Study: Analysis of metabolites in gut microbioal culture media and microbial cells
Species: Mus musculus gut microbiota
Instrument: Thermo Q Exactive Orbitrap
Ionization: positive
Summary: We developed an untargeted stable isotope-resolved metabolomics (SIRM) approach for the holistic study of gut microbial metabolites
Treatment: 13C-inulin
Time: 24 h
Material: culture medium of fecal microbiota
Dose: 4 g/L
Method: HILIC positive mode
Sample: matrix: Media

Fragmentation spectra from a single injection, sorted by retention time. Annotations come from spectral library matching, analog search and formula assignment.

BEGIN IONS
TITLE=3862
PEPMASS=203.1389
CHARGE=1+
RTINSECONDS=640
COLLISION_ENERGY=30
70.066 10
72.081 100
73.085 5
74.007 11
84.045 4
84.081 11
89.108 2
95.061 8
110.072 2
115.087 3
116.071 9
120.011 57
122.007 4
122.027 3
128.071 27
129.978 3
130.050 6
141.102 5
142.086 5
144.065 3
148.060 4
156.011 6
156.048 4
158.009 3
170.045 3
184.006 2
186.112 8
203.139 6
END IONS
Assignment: Peaks explained: 128.071 C6H10NO2+, 84.081 C5H10N+, 72.081 C4H10N+, 70.066 C4H8N+. Ion formula C9H19N2O3+; adduct and structure open. Confidence 0.94.

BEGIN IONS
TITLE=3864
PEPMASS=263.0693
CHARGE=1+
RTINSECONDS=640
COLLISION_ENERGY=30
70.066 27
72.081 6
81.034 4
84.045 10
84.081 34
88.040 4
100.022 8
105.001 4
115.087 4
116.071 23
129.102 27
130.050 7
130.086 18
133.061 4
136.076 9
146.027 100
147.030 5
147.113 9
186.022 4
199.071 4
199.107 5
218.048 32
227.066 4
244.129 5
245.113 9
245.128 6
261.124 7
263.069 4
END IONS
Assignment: Fragment formulas: 146.027 C5H8NO2S+, 84.081 C5H10N+. Likely formula C9H14N2O5S ([M+H]+, ion C9H15N2O5S+). Class: Carboxylic acids and derivatives. Confidence 0.82.

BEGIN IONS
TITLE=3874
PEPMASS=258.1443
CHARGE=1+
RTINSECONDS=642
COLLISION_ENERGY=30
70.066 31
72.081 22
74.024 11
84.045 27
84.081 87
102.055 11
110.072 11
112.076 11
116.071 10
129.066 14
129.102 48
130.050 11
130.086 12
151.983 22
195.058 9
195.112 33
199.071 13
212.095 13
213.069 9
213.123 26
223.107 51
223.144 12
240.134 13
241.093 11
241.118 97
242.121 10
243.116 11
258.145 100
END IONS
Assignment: Ion formula probably C11H20N3O4+. Another ion of the same compound would help confirm this. Confidence 0.90.

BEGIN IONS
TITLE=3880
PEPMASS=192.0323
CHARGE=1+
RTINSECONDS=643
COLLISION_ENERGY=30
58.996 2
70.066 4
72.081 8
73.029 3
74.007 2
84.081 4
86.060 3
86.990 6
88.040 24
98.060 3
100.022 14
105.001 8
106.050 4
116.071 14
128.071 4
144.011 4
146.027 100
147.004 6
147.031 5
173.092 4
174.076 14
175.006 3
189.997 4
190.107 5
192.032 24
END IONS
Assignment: Fragments: 146.027 C5H8NO2S+, 116.071 C5H10NO2+, 105.001 C3H5O2S+, 100.022 C4H6NS+, 88.040 C3H6NO2+, 72.081 C4H10N+. Likely formula C6H9NO4S ([M+H]+, ion C6H10NO4S+). Class: Carboxylic acids and derivatives. Confidence 0.97.
Chance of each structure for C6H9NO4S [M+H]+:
thiomorpholine-3,5-dicarboxylic acid, O=C(O)C1CSCC(C(=O)O)N1, p=0.14
2-methyl-1,3-thiazolidine-2,4-dicarboxylic acid, CC1(C(=O)O)NC(C(=O)O)CS1, p=0.09
2-(carboxymethyl)-1,3-thiazolidine-4-carboxylic acid, O=C(O)CC1NC(C(=O)O)CS1, p=0.05
none of these, p=0.72

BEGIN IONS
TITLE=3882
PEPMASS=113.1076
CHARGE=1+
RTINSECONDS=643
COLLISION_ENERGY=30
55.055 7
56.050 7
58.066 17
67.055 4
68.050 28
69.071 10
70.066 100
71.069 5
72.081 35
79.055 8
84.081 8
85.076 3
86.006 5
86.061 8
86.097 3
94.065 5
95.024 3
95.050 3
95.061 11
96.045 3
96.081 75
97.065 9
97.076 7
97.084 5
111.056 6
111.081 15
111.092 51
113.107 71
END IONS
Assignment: Assigned ions: 96.081 C6H10N+, 70.066 C4H8N+. Ion formula C6H13N2+; adduct and structure open. Confidence 0.98.

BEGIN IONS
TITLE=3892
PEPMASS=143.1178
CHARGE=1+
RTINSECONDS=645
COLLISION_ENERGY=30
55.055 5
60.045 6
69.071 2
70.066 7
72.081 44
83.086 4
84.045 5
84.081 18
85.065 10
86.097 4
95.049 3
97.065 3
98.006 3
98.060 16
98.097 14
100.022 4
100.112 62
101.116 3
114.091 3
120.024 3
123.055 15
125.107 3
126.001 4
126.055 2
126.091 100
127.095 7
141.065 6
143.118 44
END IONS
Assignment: Fragment formulas: 126.091 C7H12NO+, 100.112 C6H14N+. Ion formula C7H15N2O+; adduct and structure open. Confidence 1.00.

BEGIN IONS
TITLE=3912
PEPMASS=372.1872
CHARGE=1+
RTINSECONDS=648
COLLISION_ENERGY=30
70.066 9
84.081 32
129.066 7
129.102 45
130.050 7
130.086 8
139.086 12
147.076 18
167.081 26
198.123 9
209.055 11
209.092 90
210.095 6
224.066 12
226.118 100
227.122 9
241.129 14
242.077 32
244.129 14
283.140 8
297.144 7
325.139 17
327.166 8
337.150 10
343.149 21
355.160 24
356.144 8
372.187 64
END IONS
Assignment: Assigned ions: 226.118 C10H16N3O3+, 209.092 C10H13N2O3+. Ion formula C15H26N5O6+; adduct and structure open. Confidence 0.91.

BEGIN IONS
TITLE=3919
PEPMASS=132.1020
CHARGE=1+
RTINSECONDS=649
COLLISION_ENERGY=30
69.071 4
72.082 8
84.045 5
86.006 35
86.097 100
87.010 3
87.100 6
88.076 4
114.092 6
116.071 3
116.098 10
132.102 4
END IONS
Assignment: Main product ions: 114.092 C6H12NO+, 86.097 C5H12N+, 84.045 C4H6NO+, 72.082 C4H10N+. Ion formula C6H14NO2+; adduct and structure open. Class: Carboxylic acids and derivatives. May be an in-source fragment. Confidence 1.00.

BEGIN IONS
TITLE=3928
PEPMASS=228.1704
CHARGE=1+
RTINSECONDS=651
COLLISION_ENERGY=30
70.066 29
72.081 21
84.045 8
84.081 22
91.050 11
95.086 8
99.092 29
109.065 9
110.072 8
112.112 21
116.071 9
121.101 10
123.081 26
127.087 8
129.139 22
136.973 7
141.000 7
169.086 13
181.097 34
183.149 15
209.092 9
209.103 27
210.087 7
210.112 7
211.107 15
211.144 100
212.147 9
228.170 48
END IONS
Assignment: Fragment formulas: 211.144 C11H19N2O2+, 99.092 C5H11N2+. Ion formula probably C11H22N3O2+. Confidence 0.86.

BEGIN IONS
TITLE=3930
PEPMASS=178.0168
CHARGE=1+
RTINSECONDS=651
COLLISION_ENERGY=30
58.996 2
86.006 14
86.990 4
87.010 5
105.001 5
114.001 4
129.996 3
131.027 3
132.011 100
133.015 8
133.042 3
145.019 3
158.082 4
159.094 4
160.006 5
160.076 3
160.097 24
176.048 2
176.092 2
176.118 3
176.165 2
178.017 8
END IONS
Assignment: Fragment formulas: 132.011 C4H6NO2S+, 105.001 C3H5O2S+, 86.006 C3H4NS+. Likely formula C5H7NO4S ([M+H]+, ion C5H8NO4S+). Class: Carboxylic acids and derivatives. Confidence 0.98.
Chance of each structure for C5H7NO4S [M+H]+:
Tidiacic, O=C(O)C1CSC(C(=O)O)N1, p=0.38
none of these, p=0.62

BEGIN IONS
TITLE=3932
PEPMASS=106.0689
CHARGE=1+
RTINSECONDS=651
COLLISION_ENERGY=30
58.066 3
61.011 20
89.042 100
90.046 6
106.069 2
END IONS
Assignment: Assigned ions: 89.042 C4H9S+, 61.011 C2H5S+. Ion formula C4H12NS+; adduct and structure open. Class: Thioethers. Confidence 1.00.

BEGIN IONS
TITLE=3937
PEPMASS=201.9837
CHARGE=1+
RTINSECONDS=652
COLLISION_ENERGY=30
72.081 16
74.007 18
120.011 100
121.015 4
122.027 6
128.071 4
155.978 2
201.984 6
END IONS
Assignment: Main product ions: 155.978 C2H6NO3S2+, 122.027 C3H8NO2S+, 120.011 C3H6NO2S+, 74.007 C2H4NS+. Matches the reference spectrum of Cysteine-S-sulfate. Formula C3H7NO5S2, ion [M+H]+, structure O=S(=O)(O)SCC(N)C(=O)O. Compound class: Organic acids and derivatives / Carboxylic acids and derivatives.

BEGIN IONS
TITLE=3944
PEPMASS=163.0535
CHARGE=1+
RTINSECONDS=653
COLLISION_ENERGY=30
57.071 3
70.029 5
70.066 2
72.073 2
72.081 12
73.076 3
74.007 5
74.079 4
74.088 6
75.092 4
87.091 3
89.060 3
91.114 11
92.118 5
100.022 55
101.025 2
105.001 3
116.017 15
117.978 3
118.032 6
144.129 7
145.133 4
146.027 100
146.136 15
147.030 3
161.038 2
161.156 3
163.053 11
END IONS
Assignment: Fragment formulas: 146.027 C5H8NO2S+, 118.032 C4H8NOS+, 116.017 C4H6NOS+, 100.022 C4H6NS+, 72.081 C4H10N+, 70.029 C3H4NO+. Ion formula C5H11N2O2S+; adduct and structure open. Class: Carboxylic acids and derivatives. Confidence 1.00.
Chance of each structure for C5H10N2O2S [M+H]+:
2-amino-3-(2-iminoethylsulfanyl)propanoic acid, N=CCSCC(N)C(=O)O, p=0.18
NCC1NC(C(=O)O)CS1 (in silico), p=0.12
none of these, p=0.70

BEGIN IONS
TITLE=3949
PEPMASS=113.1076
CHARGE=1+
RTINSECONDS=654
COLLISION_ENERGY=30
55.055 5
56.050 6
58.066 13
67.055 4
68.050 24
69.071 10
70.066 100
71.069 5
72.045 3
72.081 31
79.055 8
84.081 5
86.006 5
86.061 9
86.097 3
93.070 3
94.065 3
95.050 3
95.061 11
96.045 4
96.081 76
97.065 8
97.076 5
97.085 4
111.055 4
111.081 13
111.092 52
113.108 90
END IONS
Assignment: Assigned ions: 96.081 C6H10N+, 72.081 C4H10N+, 70.066 C4H8N+. Ion formula C6H13N2+; adduct and structure open. Confidence 0.98.

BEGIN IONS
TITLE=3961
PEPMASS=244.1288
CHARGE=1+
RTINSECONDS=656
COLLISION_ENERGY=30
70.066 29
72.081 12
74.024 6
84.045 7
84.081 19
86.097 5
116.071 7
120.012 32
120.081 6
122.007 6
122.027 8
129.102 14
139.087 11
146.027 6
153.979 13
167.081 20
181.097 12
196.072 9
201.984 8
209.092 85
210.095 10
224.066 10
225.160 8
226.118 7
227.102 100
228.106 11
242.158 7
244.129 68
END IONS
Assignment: Fragment formulas: 227.102 C10H15N2O4+, 209.092 C10H13N2O3+, 167.081 C8H11N2O2+, 70.066 C4H8N+. Ion formula C10H18N3O4+; adduct and structure open. Confidence 0.99.

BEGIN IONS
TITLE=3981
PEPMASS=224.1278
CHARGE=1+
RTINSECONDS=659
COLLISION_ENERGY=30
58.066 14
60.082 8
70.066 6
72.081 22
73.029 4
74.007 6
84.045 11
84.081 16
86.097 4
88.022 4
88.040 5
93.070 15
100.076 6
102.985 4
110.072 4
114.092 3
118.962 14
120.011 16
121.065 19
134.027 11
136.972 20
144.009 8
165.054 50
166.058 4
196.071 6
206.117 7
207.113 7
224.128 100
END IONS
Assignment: Peaks explained: 165.054 C9H9O3+, 72.081 C4H10N+. Ion formula C12H18NO3+; adduct and structure open. Confidence 0.94.

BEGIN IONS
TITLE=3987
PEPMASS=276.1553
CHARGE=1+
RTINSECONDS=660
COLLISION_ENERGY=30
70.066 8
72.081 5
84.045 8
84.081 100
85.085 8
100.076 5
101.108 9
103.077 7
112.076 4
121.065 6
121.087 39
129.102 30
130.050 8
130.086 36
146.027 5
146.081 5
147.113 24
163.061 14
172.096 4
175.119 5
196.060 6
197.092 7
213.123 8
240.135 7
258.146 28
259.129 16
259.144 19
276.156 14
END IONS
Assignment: Main product ions: 259.129 C11H19N2O5+, 258.146 C11H20N3O4+, 147.113 C6H15N2O2+, 130.086 C6H12NO2+, 129.102 C6H13N2O+, 84.081 C5H10N+. Likely formula C11H21N3O5 ([M+H]+, ion C11H22N3O5+). Class: Carboxylic acids and derivatives. Confidence 0.94.
Chance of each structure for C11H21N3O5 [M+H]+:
gamma-Glutamyllysine, NCCCCC(NC(=O)CCC(N)C(=O)O)C(=O)O, p=0.18
lysylglutamic acid, NCCCCC(N)C(=O)NC(CCC(=O)O)C(=O)O, p=0.10
none of these, p=0.72

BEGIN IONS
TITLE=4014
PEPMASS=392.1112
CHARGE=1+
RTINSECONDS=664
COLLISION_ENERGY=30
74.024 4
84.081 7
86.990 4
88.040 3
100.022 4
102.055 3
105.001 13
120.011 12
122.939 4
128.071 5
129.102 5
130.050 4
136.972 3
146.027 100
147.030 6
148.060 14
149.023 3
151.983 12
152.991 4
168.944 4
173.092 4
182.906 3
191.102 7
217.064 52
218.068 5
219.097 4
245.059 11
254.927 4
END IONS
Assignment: Fragments: 217.064 C8H13N2O3S+, 146.027 C5H8NO2S+. Likely formula C14H21N3O8S ([M+H]+, ion C14H22N3O8S+). Class: Carboxylic acids and derivatives. Confidence 0.91.

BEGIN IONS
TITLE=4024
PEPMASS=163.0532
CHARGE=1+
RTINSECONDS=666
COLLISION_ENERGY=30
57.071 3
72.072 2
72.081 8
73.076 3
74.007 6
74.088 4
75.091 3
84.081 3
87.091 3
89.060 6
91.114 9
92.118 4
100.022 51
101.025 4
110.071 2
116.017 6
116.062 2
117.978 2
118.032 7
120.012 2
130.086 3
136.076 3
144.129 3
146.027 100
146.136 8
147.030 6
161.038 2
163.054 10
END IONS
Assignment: Fragments: 146.027 C5H8NO2S+, 118.032 C4H8NOS+, 116.017 C4H6NOS+, 100.022 C4H6NS+, 74.007 C2H4NS+, 72.081 C4H10N+. Ion formula C5H11N2O2S+; adduct and structure open. Class: Carboxylic acids and derivatives. Confidence 1.00.
Chance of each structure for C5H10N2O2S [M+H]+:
2-amino-3-(2-iminoethylsulfanyl)propanoic acid, N=CCSCC(N)C(=O)O, p=0.18
NCC1NC(C(=O)O)CS1 (in silico), p=0.12
none of these, p=0.70

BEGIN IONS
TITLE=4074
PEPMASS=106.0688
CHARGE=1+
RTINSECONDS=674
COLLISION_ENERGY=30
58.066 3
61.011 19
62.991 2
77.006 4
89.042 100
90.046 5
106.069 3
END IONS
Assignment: Peaks explained: 89.042 C4H9S+, 61.011 C2H5S+. Ion formula C4H12NS+; adduct and structure open. Class: Thioethers. Confidence 1.00.
